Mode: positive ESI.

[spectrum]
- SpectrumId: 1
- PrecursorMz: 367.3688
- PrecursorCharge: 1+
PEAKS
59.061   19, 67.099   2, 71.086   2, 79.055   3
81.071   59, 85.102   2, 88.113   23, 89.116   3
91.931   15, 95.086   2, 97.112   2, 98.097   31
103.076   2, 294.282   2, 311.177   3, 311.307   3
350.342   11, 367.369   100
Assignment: Ion formula C23H47N2O+; adduct and structure open. Observed at 282 s.
Peak formulas, by exact mass: 367.369 = C23H47N2O+ precursor | 350.342 = C23H44NO+ (NH3 lost) | 311.307 = C19H39N2O+ (C4H8 lost) | 294.282 = C19H36NO+ (C4H11N lost) | 98.097 = C6H12N+ | 88.113 = C5H14N+ | 81.071 = C6H9+ | 79.055 = C6H7+ | 59.061 = C2H7N2+

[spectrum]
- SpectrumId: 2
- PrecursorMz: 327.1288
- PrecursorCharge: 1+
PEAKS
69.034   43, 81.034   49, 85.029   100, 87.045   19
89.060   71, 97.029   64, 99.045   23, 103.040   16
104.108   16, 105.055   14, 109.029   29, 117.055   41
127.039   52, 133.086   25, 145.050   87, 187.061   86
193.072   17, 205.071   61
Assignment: C12H23O10+; most likely C12H22O10 as [M+H]+. No structure assigned. Observed at 97 s.
Peak formulas, by exact mass: 205.071 = C8H13O6+ | 193.072 = C7H13O6+ | 145.050 = C6H9O4+ | 133.086 = C6H13O3+ | 127.039 = C6H7O3+ | 117.055 = C5H9O3+ | 109.029 = C6H5O2+ | 105.055 = C4H9O3+ | 103.040 = C4H7O3+ | 99.045 = C5H7O2+ | 97.029 = C5H5O2+ | 89.060 = C4H9O2+ | 87.045 = C4H7O2+ | 85.029 = C4H5O2+ | 81.034 = C5H5O+ | 69.034 = C4H5O+

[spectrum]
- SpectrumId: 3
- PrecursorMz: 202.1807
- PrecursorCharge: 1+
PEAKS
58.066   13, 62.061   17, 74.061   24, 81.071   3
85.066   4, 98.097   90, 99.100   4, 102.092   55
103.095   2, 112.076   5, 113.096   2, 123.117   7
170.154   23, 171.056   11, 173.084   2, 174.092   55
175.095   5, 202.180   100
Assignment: C11H24NO2+; most likely C11H23NO2 as [M+H]+. No structure assigned. Observed at 106 s.
Peak formulas, by exact mass: 202.180 = C11H24NO2+ precursor | 170.154 = C10H20NO+ (CH4O lost) | 123.117 = C9H15+ (C2H9NO2 lost) | 102.092 = C5H12NO+ | 98.097 = C6H12N+ | 85.066 = C5H9O+ | 74.061 = C3H8NO+ | 62.061 = C2H8NO+ | 58.066 = C3H8N+

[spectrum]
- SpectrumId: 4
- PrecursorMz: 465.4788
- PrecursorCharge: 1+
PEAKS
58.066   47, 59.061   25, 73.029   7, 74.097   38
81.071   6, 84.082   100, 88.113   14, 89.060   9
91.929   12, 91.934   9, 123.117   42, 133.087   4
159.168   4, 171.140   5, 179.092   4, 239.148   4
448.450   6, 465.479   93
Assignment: Best ion formula, uncertain: C30H61N2O+. Observed at 460 s.
Peak formulas, by exact mass: 465.479 = C30H61N2O+ precursor | 448.450 = C30H58NO+ (NH3 lost) | 123.117 = C9H15+ | 88.113 = C5H14N+ | 84.082 = C5H10N+ | 81.071 = C6H9+ | 74.097 = C4H12N+ | 59.061 = C2H7N2+ | 58.066 = C3H8N+

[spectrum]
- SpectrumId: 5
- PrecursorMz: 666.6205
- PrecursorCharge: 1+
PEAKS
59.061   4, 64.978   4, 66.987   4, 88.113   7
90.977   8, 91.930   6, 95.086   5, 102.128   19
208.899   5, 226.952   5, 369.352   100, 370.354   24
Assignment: Ion formula C45H80NO2+; adduct and structure open. Likely class: Steroids and steroid derivatives. Observed at 1126 s.
Peak formulas, by exact mass: 369.352 = C27H45+ | 95.086 = C7H11+

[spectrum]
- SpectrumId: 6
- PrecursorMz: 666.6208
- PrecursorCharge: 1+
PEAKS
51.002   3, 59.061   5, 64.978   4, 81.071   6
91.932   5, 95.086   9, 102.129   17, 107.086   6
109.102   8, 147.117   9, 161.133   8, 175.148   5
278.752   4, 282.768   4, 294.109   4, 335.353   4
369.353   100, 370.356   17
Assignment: Ion formula C45H80NO2+; adduct and structure open. Likely class: Steroids and steroid derivatives. Observed at 1080 s.
Peak formulas, by exact mass: 369.353 = C27H45+ | 175.148 = C13H19+ | 161.133 = C12H17+ | 147.117 = C11H15+ | 109.102 = C8H13+ | 107.086 = C8H11+ | 95.086 = C7H11+ | 81.071 = C6H9+

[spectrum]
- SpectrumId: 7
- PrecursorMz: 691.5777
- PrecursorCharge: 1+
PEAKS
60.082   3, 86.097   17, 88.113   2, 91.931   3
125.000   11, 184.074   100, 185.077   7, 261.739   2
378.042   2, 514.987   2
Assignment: SM 33:0;O2, C38H79N2O6P, [M+H]+; sphingomyelin by its class-specific fragments. Observed at 721 s.
Peak formulas, by exact mass: 86.097 = C5H12N+

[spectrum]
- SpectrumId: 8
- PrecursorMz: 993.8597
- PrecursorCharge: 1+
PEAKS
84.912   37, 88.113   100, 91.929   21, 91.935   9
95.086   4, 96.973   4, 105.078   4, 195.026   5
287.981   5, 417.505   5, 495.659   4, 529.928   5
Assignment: Ion formula C63H113N2O6+; adduct and structure open. This ion alone may not settle the call. Observed at 996 s.
Peak formulas, by exact mass: 95.086 = C7H11+ | 88.113 = C5H14N+

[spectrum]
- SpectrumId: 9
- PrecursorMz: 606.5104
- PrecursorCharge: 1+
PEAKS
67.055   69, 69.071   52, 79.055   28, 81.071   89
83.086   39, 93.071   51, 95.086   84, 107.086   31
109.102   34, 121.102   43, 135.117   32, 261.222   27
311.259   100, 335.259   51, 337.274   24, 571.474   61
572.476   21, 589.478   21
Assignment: Ion formula C37H68NO5+; adduct and structure open. Likely class: Glycerolipids. Observed at 757 s.
Peak formulas, by exact mass: 571.474 = C37H63O4+ (H2O + NH3 lost) | 337.274 = C21H37O3+ | 335.259 = C21H35O3+ | 311.259 = C19H35O3+ | 261.222 = C18H29O+ | 135.117 = C10H15+ | 121.102 = C9H13+ | 109.102 = C8H13+ | 107.086 = C8H11+ | 95.086 = C7H11+ | 93.071 = C7H9+ | 83.086 = C6H11+ | 81.071 = C6H9+ | 79.055 = C6H7+ | 69.071 = C5H9+ | 67.055 = C5H7+

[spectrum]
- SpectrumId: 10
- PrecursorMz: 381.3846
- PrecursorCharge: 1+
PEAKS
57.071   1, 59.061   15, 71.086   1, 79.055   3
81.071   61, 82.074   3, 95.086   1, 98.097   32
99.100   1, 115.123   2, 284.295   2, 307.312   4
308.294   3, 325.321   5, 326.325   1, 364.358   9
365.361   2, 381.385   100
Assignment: C24H49N2O+; most likely C24H48N2O as [M+H]+. No structure assigned. Observed at 314 s.
Peak formulas, by exact mass: 381.385 = C24H49N2O+ precursor | 364.358 = C24H46NO+ (NH3 lost) | 325.321 = C20H41N2O+ (C4H8 lost) | 308.294 = C20H38NO+ (C4H11N lost) | 307.312 = C20H39N2+ (C4H10O lost) | 98.097 = C6H12N+ | 81.071 = C6H9+ | 79.055 = C6H7+ | 59.061 = C2H7N2+

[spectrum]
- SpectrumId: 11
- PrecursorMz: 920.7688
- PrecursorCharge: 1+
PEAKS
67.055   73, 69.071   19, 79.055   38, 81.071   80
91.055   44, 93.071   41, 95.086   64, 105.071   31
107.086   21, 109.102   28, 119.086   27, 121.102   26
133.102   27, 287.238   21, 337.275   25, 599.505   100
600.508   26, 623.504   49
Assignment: Ion formula C59H102NO6+; adduct and structure open. Likely class: Glycerolipids. Observed at 944 s.
Peak formulas, by exact mass: 623.504 = C41H67O4+ | 599.505 = C39H67O4+ | 337.275 = C21H37O3+ | 287.238 = C20H31O+ | 133.102 = C10H13+ | 121.102 = C9H13+ | 119.086 = C9H11+ | 109.102 = C8H13+ | 107.086 = C8H11+ | 105.071 = C8H9+ | 95.086 = C7H11+ | 93.071 = C7H9+ | 91.055 = C7H7+ | 81.071 = C6H9+ | 79.055 = C6H7+ | 69.071 = C5H9+ | 67.055 = C5H7+

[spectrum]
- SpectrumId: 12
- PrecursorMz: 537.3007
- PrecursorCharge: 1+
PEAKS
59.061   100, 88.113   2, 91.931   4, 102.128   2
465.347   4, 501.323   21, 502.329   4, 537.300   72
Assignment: Ion C29H41ClF3N4+; neutral C29H40ClF3N4, RDBE 10; structure open. Observed at 416 s.
Peak formulas, by exact mass: 537.300 = C29H41ClF3N4+ precursor | 501.323 = C29H40F3N4+ (HCl lost) | 59.061 = C2H7N2+

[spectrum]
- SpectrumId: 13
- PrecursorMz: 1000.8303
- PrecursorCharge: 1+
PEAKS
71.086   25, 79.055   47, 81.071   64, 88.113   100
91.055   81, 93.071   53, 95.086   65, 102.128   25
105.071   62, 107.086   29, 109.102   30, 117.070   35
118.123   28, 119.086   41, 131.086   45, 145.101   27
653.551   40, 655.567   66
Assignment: Ion formula C65H110NO6+; adduct and structure open. Likely class: Glycerolipids. Observed at 980 s.
Peak formulas, by exact mass: 655.567 = C43H75O4+ | 653.551 = C43H73O4+ | 145.101 = C11H13+ | 131.086 = C10H11+ | 119.086 = C9H11+ | 117.070 = C9H9+ | 109.102 = C8H13+ | 107.086 = C8H11+ | 105.071 = C8H9+ | 95.086 = C7H11+ | 93.071 = C7H9+ | 91.055 = C7H7+ | 81.071 = C6H9+ | 79.055 = C6H7+ | 71.086 = C5H11+

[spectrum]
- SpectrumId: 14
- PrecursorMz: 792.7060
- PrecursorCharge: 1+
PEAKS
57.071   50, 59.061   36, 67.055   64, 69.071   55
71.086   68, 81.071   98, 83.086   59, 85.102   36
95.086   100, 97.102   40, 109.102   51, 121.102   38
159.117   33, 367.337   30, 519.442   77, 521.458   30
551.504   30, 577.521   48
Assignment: Ion formula C49H94NO6+; adduct and structure open. Likely class: Glycerolipids. Observed at 954 s.
Peak formulas, by exact mass: 577.521 = C37H69O4+ | 551.504 = C35H67O4+ | 521.458 = C33H61O4+ | 519.442 = C33H59O4+ | 367.337 = C27H43+ | 159.117 = C12H15+ | 121.102 = C9H13+ | 109.102 = C8H13+ | 97.102 = C7H13+ | 95.086 = C7H11+ | 85.102 = C6H13+ | 83.086 = C6H11+ | 81.071 = C6H9+ | 71.086 = C5H11+ | 69.071 = C5H9+ | 67.055 = C5H7+ | 57.071 = C4H9+

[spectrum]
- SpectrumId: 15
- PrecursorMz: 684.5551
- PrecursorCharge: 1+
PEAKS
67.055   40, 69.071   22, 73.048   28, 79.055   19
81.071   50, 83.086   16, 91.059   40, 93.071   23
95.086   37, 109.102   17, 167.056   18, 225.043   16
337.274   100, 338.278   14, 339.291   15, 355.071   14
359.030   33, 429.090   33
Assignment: Level 3: DG 18:2_22:5 | C43H70O5 | [M+NH4]+. Observed at 791 s.
Peak formulas, by exact mass: 339.291 = C21H39O3+ | 337.274 = C21H37O3+ | 109.102 = C8H13+ | 95.086 = C7H11+ | 93.071 = C7H9+ | 83.086 = C6H11+ | 81.071 = C6H9+ | 79.055 = C6H7+ | 69.071 = C5H9+ | 67.055 = C5H7+

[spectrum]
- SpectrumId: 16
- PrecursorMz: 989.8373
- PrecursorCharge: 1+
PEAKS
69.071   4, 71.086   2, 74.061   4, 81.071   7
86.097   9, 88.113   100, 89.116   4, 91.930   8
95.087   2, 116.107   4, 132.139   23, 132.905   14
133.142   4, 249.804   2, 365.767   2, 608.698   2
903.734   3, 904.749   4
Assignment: Ion formula C63H109N2O6+; adduct and structure open. This ion alone may not settle the call. Observed at 970 s.
Peak formulas, by exact mass: 132.139 = C7H18NO+ | 88.113 = C5H14N+ | 86.097 = C5H12N+ | 81.071 = C6H9+ | 74.061 = C3H8NO+

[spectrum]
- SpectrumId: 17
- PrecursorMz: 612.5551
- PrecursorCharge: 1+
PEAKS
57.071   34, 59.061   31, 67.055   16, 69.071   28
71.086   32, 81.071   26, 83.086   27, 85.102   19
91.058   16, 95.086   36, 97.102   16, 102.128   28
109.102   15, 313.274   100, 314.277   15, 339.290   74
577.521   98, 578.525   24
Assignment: Ion formula C37H74NO5+; adduct and structure open. Likely class: Glycerolipids. Observed at 844 s.
Peak formulas, by exact mass: 577.521 = C37H69O4+ (H2O + NH3 lost) | 339.290 = C21H39O3+ | 313.274 = C19H37O3+ | 109.102 = C8H13+ | 97.102 = C7H13+ | 95.086 = C7H11+ | 85.102 = C6H13+ | 83.086 = C6H11+ | 81.071 = C6H9+ | 71.086 = C5H11+ | 69.071 = C5H9+ | 67.055 = C5H7+ | 57.071 = C4H9+

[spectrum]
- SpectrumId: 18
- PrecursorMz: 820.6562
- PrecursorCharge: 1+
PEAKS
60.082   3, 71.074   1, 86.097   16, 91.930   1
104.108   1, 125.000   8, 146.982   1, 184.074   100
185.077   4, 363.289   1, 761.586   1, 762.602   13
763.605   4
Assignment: Ion formula C47H92NNaO6P+; adduct and structure open. This ion alone may not settle the call. Observed at 806 s.
Peak formulas, by exact mass: 86.097 = C5H12N+

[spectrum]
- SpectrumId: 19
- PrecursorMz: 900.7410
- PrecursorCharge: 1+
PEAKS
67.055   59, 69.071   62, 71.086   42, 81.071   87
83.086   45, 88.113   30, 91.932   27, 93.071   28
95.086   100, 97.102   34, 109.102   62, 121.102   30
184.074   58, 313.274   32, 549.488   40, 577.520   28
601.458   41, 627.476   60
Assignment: Lipid: PC 44:1 (C52H102NO8P, [M+H]+). Observed at 903 s.
Peak formulas, by exact mass: 627.476 = C36H68O6P+ | 577.520 = C37H69O4+ | 549.488 = C35H65O4+ | 313.274 = C19H37O3+ | 121.102 = C9H13+ | 109.102 = C8H13+ | 97.102 = C7H13+ | 95.086 = C7H11+ | 93.071 = C7H9+ | 88.113 = C5H14N+ | 83.086 = C6H11+ | 81.071 = C6H9+ | 71.086 = C5H11+ | 69.071 = C5H9+ | 67.055 = C5H7+

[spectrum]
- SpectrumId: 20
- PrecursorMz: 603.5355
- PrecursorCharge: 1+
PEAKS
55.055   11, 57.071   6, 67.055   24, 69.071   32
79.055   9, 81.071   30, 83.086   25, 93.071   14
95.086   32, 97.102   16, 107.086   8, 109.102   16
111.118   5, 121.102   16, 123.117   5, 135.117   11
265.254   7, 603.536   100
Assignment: Ion formula C39H71O4+; adduct and structure open. Likely class: Glycerolipids. Observed at 1001 s.
Peak formulas, by exact mass: 603.536 = C39H71O4+ precursor | 265.254 = C18H33O+ | 135.117 = C10H15+ | 123.117 = C9H15+ | 121.102 = C9H13+ | 111.118 = C8H15+ | 109.102 = C8H13+ | 107.086 = C8H11+ | 97.102 = C7H13+ | 95.086 = C7H11+ | 93.071 = C7H9+ | 83.086 = C6H11+ | 81.071 = C6H9+ | 79.055 = C6H7+ | 69.071 = C5H9+ | 67.055 = C5H7+ | 57.071 = C4H9+ | 55.055 = C4H7+

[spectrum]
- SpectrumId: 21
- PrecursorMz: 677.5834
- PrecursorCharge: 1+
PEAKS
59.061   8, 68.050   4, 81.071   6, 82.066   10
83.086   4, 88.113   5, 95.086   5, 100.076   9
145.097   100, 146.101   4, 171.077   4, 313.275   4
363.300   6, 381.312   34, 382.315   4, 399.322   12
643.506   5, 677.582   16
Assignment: Ion formula C41H77N2O5+; adduct and structure open. This ion alone may not settle the call. Observed at 798 s.
Peak formulas, by exact mass: 677.582 = C41H77N2O5+ precursor | 399.322 = C22H43N2O4+ | 381.312 = C22H41N2O3+ | 313.275 = C19H37O3+ | 171.077 = C7H11N2O3+ | 145.097 = C6H13N2O2+ | 100.076 = C5H10NO+ | 95.086 = C7H11+ | 88.113 = C5H14N+ | 83.086 = C6H11+ | 82.066 = C5H8N+ | 81.071 = C6H9+ | 59.061 = C2H7N2+

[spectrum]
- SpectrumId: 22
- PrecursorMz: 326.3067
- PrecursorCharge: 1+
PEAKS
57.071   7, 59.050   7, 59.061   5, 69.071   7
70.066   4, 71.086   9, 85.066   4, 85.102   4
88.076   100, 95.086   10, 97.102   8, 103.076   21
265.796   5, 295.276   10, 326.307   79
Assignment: C20H40NO2+; most likely C20H39NO2 as [M+H]+. No structure assigned. Observed at 342 s.
Peak formulas, by exact mass: 326.307 = C20H40NO2+ precursor | 103.076 = C5H11O2+ | 97.102 = C7H13+ | 95.086 = C7H11+ | 88.076 = C4H10NO+ | 85.102 = C6H13+ | 85.066 = C5H9O+ | 71.086 = C5H11+ | 70.066 = C4H8N+ | 69.071 = C5H9+ | 59.050 = C3H7O+ | 57.071 = C4H9+
Chance of each structure for C20H39NO2 [M+H]+: 0.44 1-morpholin-4-ylhexadecan-1-one, CCCCCCCCCCCCCCCC(=O)N1CCOCC1 | 0.56 something else

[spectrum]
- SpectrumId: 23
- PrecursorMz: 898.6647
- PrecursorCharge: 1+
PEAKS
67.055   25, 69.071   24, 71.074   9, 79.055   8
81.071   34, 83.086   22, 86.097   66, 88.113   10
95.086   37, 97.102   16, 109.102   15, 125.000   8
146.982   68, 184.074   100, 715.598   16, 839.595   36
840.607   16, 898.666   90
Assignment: Ion formula C52H94NNaO7P+; adduct and structure open. Likely class: Glycerophospholipids. This ion alone may not settle the call. Observed at 832 s.
Peak formulas, by exact mass: 898.666 = C52H94NNaO7P+ precursor | 839.595 = C49H85NaO7P+ (C3H9N lost) | 146.982 = C2H5NaO4P+ | 109.102 = C8H13+ | 97.102 = C7H13+ | 95.086 = C7H11+ | 88.113 = C5H14N+ | 86.097 = C5H12N+ | 83.086 = C6H11+ | 81.071 = C6H9+ | 79.055 = C6H7+ | 69.071 = C5H9+ | 67.055 = C5H7+

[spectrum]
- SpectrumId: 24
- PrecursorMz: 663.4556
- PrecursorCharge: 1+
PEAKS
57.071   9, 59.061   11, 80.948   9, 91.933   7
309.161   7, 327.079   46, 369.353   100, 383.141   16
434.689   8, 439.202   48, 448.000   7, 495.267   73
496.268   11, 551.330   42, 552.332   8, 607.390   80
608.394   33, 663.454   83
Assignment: C42H64O4P+; most likely C42H63O4P as [M+H]+. No structure assigned. Observed at 1115 s.
Peak formulas, by exact mass: 663.454 = C42H64O4P+ precursor | 607.390 = C38H56O4P+ (C4H8 lost) | 551.330 = C34H48O4P+ | 495.267 = C30H40O4P+ | 439.202 = C26H32O4P+ | 383.141 = C22H24O4P+ | 369.353 = C27H45+ | 327.079 = C18H16O4P+ | 309.161 = C17H26O3P+ | 57.071 = C4H9+
Chance of each structure for C42H63O4P [M+H]+: 0.30 Tris(2,4-di-tert-butylphenyl)phosphate, CC(C)(C)c1ccc(OP(=O)(Oc2ccc(C(C)(C)C)cc2C(C)(C)C)Oc2ccc(C(C)(C)C)cc2C(C)(C)C)c(C(C)(C)C)c1 | 0.04 tris(3,5-ditert-butylphenyl) phosphate, CC(C)(C)c1cc(OP(=O)(Oc2cc(C(C)(C)C)cc(C(C)(C)C)c2)Oc2cc(C(C)(C)C)cc(C(C)(C)C)c2)cc(C(C)(C)C)c1 | 0.03 tris(3,4-ditert-butylphenyl) phosphate, CC(C)(C)c1ccc(OP(=O)(Oc2ccc(C(C)(C)C)c(C(C)(C)C)c2)Oc2ccc(C(C)(C)C)c(C(C)(C)C)c2)cc1C(C)(C)C | 0.63 something else

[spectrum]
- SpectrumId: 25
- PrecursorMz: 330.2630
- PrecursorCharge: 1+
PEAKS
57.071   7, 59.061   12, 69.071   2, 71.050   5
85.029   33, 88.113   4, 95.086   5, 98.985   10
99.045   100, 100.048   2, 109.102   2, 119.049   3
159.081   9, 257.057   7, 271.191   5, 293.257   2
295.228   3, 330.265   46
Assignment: Ion formula C18H36NO4+; adduct and structure open. Likely class: Fatty Acyls. Observed at 125 s.
Peak formulas, by exact mass: 330.265 = C18H36NO4+ precursor | 271.191 = C15H27O4+ (C3H9N lost) | 159.081 = C11H11O+ | 99.045 = C5H7O2+ | 95.086 = C7H11+ | 88.113 = C5H14N+ | 85.029 = C4H5O2+ | 71.050 = C4H7O+ | 57.071 = C4H9+

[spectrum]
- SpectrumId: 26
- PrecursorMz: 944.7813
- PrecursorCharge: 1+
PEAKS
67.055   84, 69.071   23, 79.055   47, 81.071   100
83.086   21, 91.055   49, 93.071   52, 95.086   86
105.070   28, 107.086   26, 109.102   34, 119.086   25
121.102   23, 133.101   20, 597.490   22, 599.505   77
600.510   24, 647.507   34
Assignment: C61H102NO6+; most likely C61H98O6 as [M+NH4]+. No structure assigned. Likely class: Glycerolipids. Observed at 935 s.
Peak formulas, by exact mass: 647.507 = C43H67O4+ | 599.505 = C39H67O4+ | 597.490 = C39H65O4+ | 133.101 = C10H13+ | 121.102 = C9H13+ | 119.086 = C9H11+ | 109.102 = C8H13+ | 107.086 = C8H11+ | 105.070 = C8H9+ | 95.086 = C7H11+ | 93.071 = C7H9+ | 91.055 = C7H7+ | 83.086 = C6H11+ | 81.071 = C6H9+ | 79.055 = C6H7+ | 69.071 = C5H9+ | 67.055 = C5H7+

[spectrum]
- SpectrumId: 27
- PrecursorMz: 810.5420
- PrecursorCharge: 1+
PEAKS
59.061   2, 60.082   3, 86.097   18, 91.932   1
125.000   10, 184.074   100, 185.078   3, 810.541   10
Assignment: No confident match or formula. Observed at 481 s.

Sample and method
Species: Homo sapiens
Instrument: Q-Exactive
Preparation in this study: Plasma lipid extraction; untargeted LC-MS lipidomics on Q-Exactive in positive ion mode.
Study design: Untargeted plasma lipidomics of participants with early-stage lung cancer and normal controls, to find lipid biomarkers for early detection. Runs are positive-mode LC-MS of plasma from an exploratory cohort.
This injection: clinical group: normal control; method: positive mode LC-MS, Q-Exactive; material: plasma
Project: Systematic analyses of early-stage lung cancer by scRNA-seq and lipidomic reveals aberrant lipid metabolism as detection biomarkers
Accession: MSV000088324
